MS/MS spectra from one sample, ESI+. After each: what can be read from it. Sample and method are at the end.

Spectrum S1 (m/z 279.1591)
strong (>30%): 149.0237 [C8H5O3+ (C8H18O lost)] 279.1571 [C16H23O4+ (precursor)]
medium (5-30%): 57.0708 [C4H9+] 80.9486 167.0341 [C8H7O4+ (C8H16 lost)] 191.0708 [C11H11O3+ (C5H12O lost)] 209.0811 [C11H13O4+ (C5H10 lost)]
weak (<5%): 59.0499 62.0623 82.9456 87.0446 87.0811 90.9772 91.1092 97.0079 101.0601 153.0239 205.0863 219.0576 233.0813 251.9961 261.1480
Interpretation: C16H23O4+; most likely C16H22O4 as [M+H]+. No structure assigned. Likely class: Benzene and substituted derivatives. It comes off at 56 s. Energy setting: 27.5.
Candidates for C16H22O4 [M+H]+, with the chance of each: 2-O-pentan-2-yl 1-O-propyl benzene-1,2-dicarboxylate, CCCOC(=O)c1ccccc1C(=O)OC(C)CCC, p=0.05; Dibutyl phthalate, CCCCOC(=O)c1ccccc1C(=O)OCCCC, p=0.04; Diisobutyl phthalate, CC(C)COC(=O)c1ccccc1C(=O)OCC(C)C, p=0.03; other, p=0.88

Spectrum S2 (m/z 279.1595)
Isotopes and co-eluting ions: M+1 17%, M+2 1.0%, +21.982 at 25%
strong (>30%): 149.0237 [C8H5O3+ (C8H18O lost)]
medium (5-30%): 57.0708 [C4H9+] 66.0317 80.9486 191.0707 [C11H11O3+ (C5H12O lost)] 209.0812 [C11H13O4+ (C5H10 lost)]
weak (<5%): 70.9690 82.9456 87.0448 90.9773 97.0060 101.0603 164.9209 167.0340 [C8H7O4+ (C8H16 lost)] 190.0502 219.0576 221.1909 273.9641 279.1580 [C16H23O4+ (precursor)]
Interpretation: C16H23O4+; most likely C16H22O4 as [M+H]+. No structure assigned. It comes off at 41 s. Energy setting: 27.5.
Candidates for C16H22O4 [M+H]+, with the chance of each: 2-O-pentan-2-yl 1-O-propyl benzene-1,2-dicarboxylate, CCCOC(=O)c1ccccc1C(=O)OC(C)CCC, p=0.05; Dibutyl phthalate, CCCCOC(=O)c1ccccc1C(=O)OCCCC, p=0.04; Diisobutyl phthalate, CC(C)COC(=O)c1ccccc1C(=O)OCC(C)C, p=0.03; other, p=0.88

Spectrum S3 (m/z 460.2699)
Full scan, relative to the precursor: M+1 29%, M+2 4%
strong (>30%): 119.0860 [C9H11+]
medium (5-30%): 74.0972 [C4H12N+] 135.0807 [C9H11O+]
weak (<5%): 69.0343 80.9485 107.0860 111.0446 129.0550 133.0650 147.0654 281.1385 415.2120
Interpretation: Formula only (level 4): ion C26H38NO6+; adduct uncertain. It comes off at 74 s. Energy setting: 27.5.

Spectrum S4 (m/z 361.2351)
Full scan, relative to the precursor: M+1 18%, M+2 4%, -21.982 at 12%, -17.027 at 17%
strong (>30%): 361.2354 [C20H34NaO4+ (precursor)]
medium (5-30%): 129.0185 [C5H5O4+] 185.0811 [C9H13O4+ (C11H21Na lost)]
weak (<5%): 90.0858 97.0064 97.0090 166.1352 173.9596 180.0815 219.1361 [C12H20NaO2+ (C8H14O2 lost)] 245.1387 269.9362 301.1437 319.1545 343.2244 [C20H32NaO3+ (H2O lost)]
Interpretation: Ion formula C20H34NaO4+; adduct and structure open. Another ion of the same compound would help confirm this. It comes off at 62 s. Energy setting: 27.5.

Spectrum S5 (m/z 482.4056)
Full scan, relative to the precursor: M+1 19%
strong (>30%): 89.0604 97.0075 133.0863 283.1758 [C12H27O7+ (C13H29N lost)] 306.8523
medium (5-30%): 55.9667 59.0501 [C3H7O+] 69.0000 80.9486 90.9776 149.1179 [C7H17O3+] 177.1124 180.8950 217.2393 314.7646 364.7555 447.2374
Interpretation: C25H56NO7+; most likely C25H52O7 as [M+NH4]+. No structure assigned. It comes off at 75 s. Energy setting: 27.5.
Candidates for C25H52O7 [M+NH4]+, with the chance of each: CCCCCCCCCCCCCOCCOCCOCCOCCOCCOCCO, p=0.29; CC(C)CCCCCCCCCCOCCOCCOCCOCCOCCOCCO, p=0.04; CCCCCCCCCCCC(C)OCCOCCOCCOCCOCCOCCO (in silico), p=0.04; other, p=0.63

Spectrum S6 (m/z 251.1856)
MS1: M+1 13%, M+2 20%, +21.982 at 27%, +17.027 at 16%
strong (>30%): 59.0500 [C3H7O+ (C9H20O4 lost)] 98.9847
medium (5-30%): 57.0343 [C3H5O+ (C9H22O4 lost)] 89.0603 [C4H9O2+ (C8H18O3 lost)] 95.0498 [C6H7O+ (C6H20O4 lost)] 97.0062 101.0967 [C6H13O+ (C6H14O4 lost)] 117.0915 [C6H13O2+ (C6H14O3 lost)] 153.0700 159.0420 233.0365
weak (<5%): 57.0707 [C4H9+ (C8H18O5 lost)] 61.0656 83.0863 97.0090 119.1071 133.0861 149.0237 173.1811 177.1273 177.1494 195.1151 233.1538 233.1913 247.0096
Interpretation: C12H27O5+; most likely C12H26O5 as [M+H]+. No structure assigned. It comes off at 15 s. Energy setting: 27.5.
Candidates for C12H26O5 [M+H]+, with the chance of each: Tetrapropylene glycol, CC(O)COC(C)COC(C)COC(C)CO, p=0.31; 1-[2-[2-(2-hydroxypropoxy)propoxy]propoxy]propan-2-ol, CC(O)COCC(C)OCC(C)OCC(C)O, p=0.06; 3-[3-[3-(3-hydroxypropoxy)propoxy]propoxy]propan-1-ol, OCCCOCCCOCCCOCCCO, p=0.05; CC(O)COC(C)COCC(C)OCC(C)O, p=0.03; other, p=0.55

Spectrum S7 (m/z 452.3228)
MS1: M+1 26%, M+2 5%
strong (>30%): 89.0604 [C4H9O2+] 145.1226 [C8H17O2+] 155.0706 [C8H11O3+] 163.1332 [C8H19O3+] 217.1073 [C10H17O5+] 317.1958
medium (5-30%): 57.0708 [C4H9+] 61.9712 90.9774 97.0068 101.0966 [C6H13O+] 107.0707 [C4H11O3+] 133.0864 [C6H13O3+] 149.0235 [C8H5O3+] 149.1176 [C7H17O3+] 157.0862 [C8H13O3+] 164.9210 173.0813 [C8H13O4+] 180.8949 239.1502 [C10H23O6+] 248.8822 255.1594 261.1334 340.8060 384.7954 393.9664
Interpretation: Bis[2-(2-butoxyethoxy)ethyl] hexandioate, CCCCOCCOCCOC(=O)CCCCC(=O)OCCOCCOCCCC or a close isomer (C22H42O8, [M+NH4]+). It comes off at 12 s. Energy setting: 27.5.
Candidates for C22H42O8 [M+NH4]+, with the chance of each: Bis[2-(2-butoxyethoxy)ethyl] hexandioate, CCCCOCCOCCOC(=O)CCCCC(=O)OCCOCCOCCCC, p=0.39; other, p=0.61

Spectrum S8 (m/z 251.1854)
strong (>30%): 59.0500 [C3H7O+ (C9H20O4 lost)] 98.9848
medium (5-30%): 57.0344 [C3H5O+ (C9H22O4 lost)] 57.0708 [C4H9+ (C8H18O5 lost)] 75.0448 [C3H7O2+ (C9H20O3 lost)] 80.9486 81.0705 [C6H9+ (C6H18O5 lost)] 82.0740 89.0605 [C4H9O2+ (C8H18O3 lost)] 95.0861 [C7H11+ (C5H16O5 lost)] 97.0078 99.0811 [C6H11O+ (C6H16O4 lost)] 101.0966 [C6H13O+ (C6H14O4 lost)] 117.0915 [C6H13O2+ (C6H14O3 lost)] 123.0808 [C8H11O+ (C4H16O4 lost)] 153.0701 159.0421 174.9926 191.1436 233.0367
weak (<5%): 55.0551 69.0706 [C5H9+ (C7H18O5 lost)] 82.9456 83.0862 [C6H11+ (C6H16O5 lost)] 109.1016 116.9953 119.0859 133.0860 133.1013 137.0964 147.1170 149.1174 177.0543 177.1276 233.1538 233.1908
Interpretation: C12H27O5+; most likely C12H26O5 as [M+H]+. No structure assigned. Likely class: Organooxygen compounds. It comes off at 68 s. Energy setting: 27.5.
Candidates for C12H26O5 [M+H]+, with the chance of each: Tetrapropylene glycol, CC(O)COC(C)COC(C)COC(C)CO, p=0.31; 1-[2-[2-(2-hydroxypropoxy)propoxy]propoxy]propan-2-ol, CC(O)COCC(C)OCC(C)OCC(C)O, p=0.06; 3-[3-[3-(3-hydroxypropoxy)propoxy]propoxy]propan-1-ol, OCCCOCCCOCCCOCCCO, p=0.05; CC(O)COC(C)COCC(C)OCC(C)O, p=0.03; other, p=0.55

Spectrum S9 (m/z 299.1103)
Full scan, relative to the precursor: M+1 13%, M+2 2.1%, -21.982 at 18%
strong (>30%): 299.1107 [C12H20NaO7+ (precursor)]
medium (5-30%): 211.0582 [C8H12NaO5+ (C4H8O2 lost)]
weak (<5%): 89.0239 [C3H5O3+] 97.0063 97.0092 103.0761 [C5H11O2+ (C7H9NaO5 lost)] 179.0318 [C7H8NaO4+ (C5H12O3 lost)] 181.8094 225.0736 [C9H14NaO5+ (C3H6O2 lost)] 271.0796 [C10H16NaO7+ (C2H4 lost)]
Interpretation: Best structure, with high confidence: Triethyl citrate, CCOC(=O)CC(O)(CC(=O)OCC)C(=O)OCC (C12H20O7, [M+Na]+). Likely class: Carboxylic acids and derivatives. It comes off at 53 s. Energy setting: 27.5.
Candidates for C12H20O7 [M+Na]+, with the chance of each: Triethyl citrate, CCOC(=O)CC(O)(CC(=O)OCC)C(=O)OCC, p=0.91; other, p=0.09

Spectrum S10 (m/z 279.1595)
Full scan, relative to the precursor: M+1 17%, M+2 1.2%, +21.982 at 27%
strong (>30%): 149.0236 [C8H5O3+ (C8H18O lost)]
medium (5-30%): 57.0708 [C4H9+] 80.9486 164.9209 191.0706 [C11H11O3+ (C5H12O lost)] 209.0812 [C11H13O4+ (C5H10 lost)]
weak (<5%): 87.0448 90.9772 97.0055 97.0084 167.0346 [C8H7O4+ (C8H16 lost)] 219.0573
Interpretation: C16H23O4+; most likely C16H22O4 as [M+H]+. No structure assigned. It comes off at 12 s. Energy setting: 27.5.
Candidates for C16H22O4 [M+H]+, with the chance of each: 2-O-pentan-2-yl 1-O-propyl benzene-1,2-dicarboxylate, CCCOC(=O)c1ccccc1C(=O)OC(C)CCC, p=0.06; Dibutyl phthalate, CCCCOC(=O)c1ccccc1C(=O)OCCCC, p=0.04; Diisobutyl phthalate, CC(C)COC(=O)c1ccccc1C(=O)OCC(C)C, p=0.03; other, p=0.87

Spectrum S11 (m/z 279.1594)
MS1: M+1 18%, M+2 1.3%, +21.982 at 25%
strong (>30%): 149.0237 [C8H5O3+ (C8H18O lost)]
medium (5-30%): 57.0708 [C4H9+] 80.9486 191.0705 [C11H11O3+ (C5H12O lost)] 209.0813 [C11H13O4+ (C5H10 lost)]
weak (<5%): 87.0447 90.9772 97.0067 164.9210 167.0344 [C8H7O4+ (C8H16 lost)] 190.0504 219.0573
Interpretation: C16H23O4+; most likely C16H22O4 as [M+H]+. No structure assigned. It comes off at 33 s. Energy setting: 27.5.
Candidates for C16H22O4 [M+H]+, with the chance of each: 2-O-pentan-2-yl 1-O-propyl benzene-1,2-dicarboxylate, CCCOC(=O)c1ccccc1C(=O)OC(C)CCC, p=0.06; Dibutyl phthalate, CCCCOC(=O)c1ccccc1C(=O)OCCCC, p=0.04; Diisobutyl phthalate, CC(C)COC(=O)c1ccccc1C(=O)OCC(C)C, p=0.03; other, p=0.87

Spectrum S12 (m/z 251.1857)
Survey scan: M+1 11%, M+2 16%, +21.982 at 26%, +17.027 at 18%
strong (>30%): 59.0500 [C3H7O+ (C9H20O4 lost)] 98.9847 101.0966 [C6H13O+ (C6H14O4 lost)]
medium (5-30%): 57.0343 [C3H5O+ (C9H22O4 lost)] 83.0862 [C6H11+ (C6H16O5 lost)] 89.0603 [C4H9O2+ (C8H18O3 lost)] 95.0497 [C6H7O+ (C6H20O4 lost)] 97.0062 117.0914 [C6H13O2+ (C6H14O3 lost)] 153.0701 159.0420 233.0366
weak (<5%): 53.0394 57.0707 [C4H9+ (C8H18O5 lost)] 61.0656 65.9898 69.9176 77.0603 97.0092 99.0810 113.0163 123.0803 136.9064 149.0232 166.9156 182.8921 195.1144
Interpretation: C12H27O5+; most likely C12H26O5 as [M+H]+. No structure assigned. It comes off at 36 s. Energy setting: 27.5.
Candidates for C12H26O5 [M+H]+, with the chance of each: Tetrapropylene glycol, CC(O)COC(C)COC(C)COC(C)CO, p=0.31; 1-[2-[2-(2-hydroxypropoxy)propoxy]propoxy]propan-2-ol, CC(O)COCC(C)OCC(C)OCC(C)O, p=0.06; 3-[3-[3-(3-hydroxypropoxy)propoxy]propoxy]propan-1-ol, OCCCOCCCOCCCOCCCO, p=0.05; CC(O)COC(C)COCC(C)OCC(C)O, p=0.03; other, p=0.55

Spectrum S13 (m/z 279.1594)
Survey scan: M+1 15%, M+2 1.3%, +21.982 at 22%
strong (>30%): 149.0236 [C8H5O3+ (C8H18O lost)]
medium (5-30%): 57.0708 [C4H9+] 80.9486 164.9208 191.0705 [C11H11O3+ (C5H12O lost)] 209.0811 [C11H13O4+ (C5H10 lost)]
weak (<5%): 87.0447 90.9772 95.0497 97.0082 101.0602 167.0342 [C8H7O4+ (C8H16 lost)] 205.0862 219.0574 279.1579 [C16H23O4+ (precursor)]
Interpretation: C16H23O4+; most likely C16H22O4 as [M+H]+. No structure assigned. It comes off at 22 s. Energy setting: 27.5.
Candidates for C16H22O4 [M+H]+, with the chance of each: 2-O-pentan-2-yl 1-O-propyl benzene-1,2-dicarboxylate, CCCOC(=O)c1ccccc1C(=O)OC(C)CCC, p=0.06; Dibutyl phthalate, CCCCOC(=O)c1ccccc1C(=O)OCCCC, p=0.04; Diisobutyl phthalate, CC(C)COC(=O)c1ccccc1C(=O)OCC(C)C, p=0.03; other, p=0.87

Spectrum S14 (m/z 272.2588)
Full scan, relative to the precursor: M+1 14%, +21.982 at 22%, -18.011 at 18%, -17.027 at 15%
strong (>30%): 272.2589 [C16H34NO2+ (precursor)]
medium (5-30%): 97.0080 104.0712 [C4H10NO2+ (C12H24 lost)]
weak (<5%): 57.0707 [C4H9+] 58.0660 [C3H8N+] 79.1088 81.0705 [C6H9+ (C10H25NO2 lost)] 83.0861 [C6H11+ (C10H23NO2 lost)] 96.9221 100.0763 [C5H10NO+ (C11H24O lost)] 104.8904 109.1017 [C8H13+ (C8H21NO2 lost)] 113.0680 123.1174 [C9H15+ (C7H19NO2 lost)] 125.0965 [C8H13O+ (C8H21NO lost)] 137.1328 [C10H17+ (C6H17NO2 lost)] 149.1331 [C11H17+ (C5H17NO2 lost)] 153.0912 155.1436 [C10H19O+ (C6H15NO lost)] 167.1073 195.1384 195.2105 [C14H27+ (C2H7NO2 lost)] 219.2108 [C16H27+ (2 H2O + NH3 lost)] 231.7914 237.1855 239.8463 254.2485 [C16H32NO+ (H2O lost)] 255.1602 256.8070
Interpretation: Ion formula C16H34NO2+; adduct and structure open. It comes off at 83 s. Energy setting: 27.5.
Candidates, with the chance of each: 2-(Dodecyldimethylammonio)acetate, CCCCCCCCCCCC[N+](C)(C)CC(=O)[O-] as [M+H]+, p=0.21; Dodecyl methacrylate, C=C(C)C(=O)OCCCCCCCCCCCC as [M+NH4]+, p=0.06; 3-dehydrohexadecasphinganine, CCCCCCCCCCCCCC(=O)C(N)CO as [M+H]+, p=0.03; other, p=0.70

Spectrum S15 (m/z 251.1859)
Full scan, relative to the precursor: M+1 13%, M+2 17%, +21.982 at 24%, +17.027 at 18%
strong (>30%): 59.0500 [C3H7O+ (C9H20O4 lost)] 98.9847
medium (5-30%): 57.0343 [C3H5O+ (C9H22O4 lost)] 57.0707 [C4H9+ (C8H18O5 lost)] 83.0861 [C6H11+ (C6H16O5 lost)] 89.0602 [C4H9O2+ (C8H18O3 lost)] 101.0967 [C6H13O+ (C6H14O4 lost)] 117.0915 [C6H13O2+ (C6H14O3 lost)] 149.0235 153.0703 159.0420 233.0373 233.1540
weak (<5%): 53.0394 77.0605 79.0928 95.0495 [C6H7O+ (C6H20O4 lost)] 116.8638 119.1072 123.0808 135.1020 141.0322 141.9808 173.1327 177.1277 205.1595 223.1706 233.1902
Interpretation: C12H27O5+; most likely C12H26O5 as [M+H]+. No structure assigned. It comes off at 4 s. Energy setting: 27.5.
Candidates for C12H26O5 [M+H]+, with the chance of each: Tetrapropylene glycol, CC(O)COC(C)COC(C)COC(C)CO, p=0.31; 1-[2-[2-(2-hydroxypropoxy)propoxy]propoxy]propan-2-ol, CC(O)COCC(C)OCC(C)OCC(C)O, p=0.06; 3-[3-[3-(3-hydroxypropoxy)propoxy]propoxy]propan-1-ol, OCCCOCCCOCCCOCCCO, p=0.05; CC(O)COC(C)COCC(C)OCC(C)O, p=0.03; other, p=0.55

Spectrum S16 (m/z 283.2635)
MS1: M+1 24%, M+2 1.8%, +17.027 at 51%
strong (>30%): 83.0862 [C6H11+] 95.0861 [C7H11+ (C11H24O2 lost)] 164.9208 283.2634 [C18H35O2+ (precursor)]
medium (5-30%): 57.0707 [C4H9+] 67.0550 [C5H7+] 69.0707 [C5H9+] 71.0500 [C4H7O+] 81.0706 [C6H9+] 85.1017 [C6H13+ (C12H22O2 lost)] 89.0603 97.0072 97.1020 [C7H13+ (C11H22O2 lost)] 107.0860 [C8H11+ (C10H24O2 lost)] 109.1017 [C8H13+ (C10H22O2 lost)] 121.1015 [C9H13+ (C9H22O2 lost)] 133.0863 135.1173 [C10H15+ (C8H20O2 lost)] 137.1329 [C10H17+ (C8H18O2 lost)] 151.1486 [C11H19+ (C7H16O2 lost)] 165.1639 [C12H21+ (C6H14O2 lost)] 171.0241 187.0376 244.0331 247.2424 [C18H31+ (2 H2O lost)]
Interpretation: C18H35O2+; most likely C18H34O2 as [M+H]+. No structure assigned. It comes off at 27 s. Energy setting: 27.5.

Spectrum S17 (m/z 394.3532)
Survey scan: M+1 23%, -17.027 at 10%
strong (>30%): 89.0604 133.0862 195.1229 [C8H19O5+ (C13H29N lost)]
medium (5-30%): 83.0519 91.1055 97.0056 97.0082 104.0720 107.0707 [C4H11O3+] 149.1176 [C7H17O3+] 151.0970 [C6H15O4+] 164.9205 169.9640 177.1126 210.1924 241.2118 271.1844 317.0729 337.9442
Interpretation: C21H48NO5+; most likely C21H44O5 as [M+NH4]+. No structure assigned. It comes off at 18 s. Energy setting: 27.5.
Candidates for C21H44O5 [M+NH4]+, with the chance of each: 2-[2-[2-(2-tridecoxyethoxy)ethoxy]ethoxy]ethanol, CCCCCCCCCCCCCOCCOCCOCCOCCO, p=0.13; 2-[2-[2-(2-tridecan-7-yloxyethoxy)ethoxy]ethoxy]ethanol, CCCCCCC(CCCCCC)OCCOCCOCCOCCO, p=0.06; CCCCCCCCCCCC(C)OCCOCCOCCOCCO (in silico), p=0.04; other, p=0.77

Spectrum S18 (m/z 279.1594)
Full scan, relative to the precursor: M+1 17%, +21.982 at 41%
strong (>30%): 149.0236 [C8H5O3+ (C8H18O lost)]
medium (5-30%): 57.0708 [C4H9+] 80.9486 151.1120 [C10H15O+ (C6H8O3 lost)] 167.0340 [C8H7O4+ (C8H16 lost)] 191.0708 [C11H11O3+ (C5H12O lost)] 209.0811 [C11H13O4+ (C5H10 lost)]
weak (<5%): 81.0705 82.9456 85.0655 87.0449 90.9771 95.0495 95.0862 97.0074 105.0702 107.0861 109.0654 109.1016 111.0813 119.0859 123.0810 125.0964 133.1013 135.1169 179.1069 184.1433 219.0576 219.2676 223.0759 225.1638 243.1747 261.1858 262.0815 279.1566 [C16H23O4+ (precursor)]
Interpretation: C16H23O4+; most likely C16H22O4 as [M+H]+. No structure assigned. It comes off at 77 s. Energy setting: 27.5.
Candidates for C16H22O4 [M+H]+, with the chance of each: 2-O-pentan-2-yl 1-O-propyl benzene-1,2-dicarboxylate, CCCOC(=O)c1ccccc1C(=O)OC(C)CCC, p=0.05; Dibutyl phthalate, CCCCOC(=O)c1ccccc1C(=O)OCCCC, p=0.04; Diisobutyl phthalate, CC(C)COC(=O)c1ccccc1C(=O)OCC(C)C, p=0.03; other, p=0.88

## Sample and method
Source: Homo sapiens
MS platform: Thermo Q Exactive Orbitrap
Study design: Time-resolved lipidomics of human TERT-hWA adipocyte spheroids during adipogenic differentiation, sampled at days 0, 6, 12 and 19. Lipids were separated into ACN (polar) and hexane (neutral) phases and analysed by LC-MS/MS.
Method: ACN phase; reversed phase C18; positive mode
Extract: ACN phase
Treatment: adipogenic differentiation cocktail
Material: Adipocyte spheroids
Strain: TERT-hWA
Time: day 12
Title: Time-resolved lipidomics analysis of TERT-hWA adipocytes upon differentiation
